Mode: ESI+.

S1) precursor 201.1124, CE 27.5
large (over 50%): 137.0963 [C9H13O+ (loss of CH2O2 + H2O)],119.0860 [C9H11+ (loss of CH6O4)],118.9677,91.0549 [C7H7+],71.0500 [C4H7O+]. medium (15 to 50%): 201.1123 [C10H17O4+ (precursor)],177.9808,95.0862 [C7H11+],93.0705 [C7H9+],67.0551 [C5H7+].
-> Ion C10H17O4+, likely [M+H]+ of C10H16O4; structure open. Estimated probability 0.95.

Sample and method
Study organism: Begonia cucullata
Acquired on: Q Exactive
Project: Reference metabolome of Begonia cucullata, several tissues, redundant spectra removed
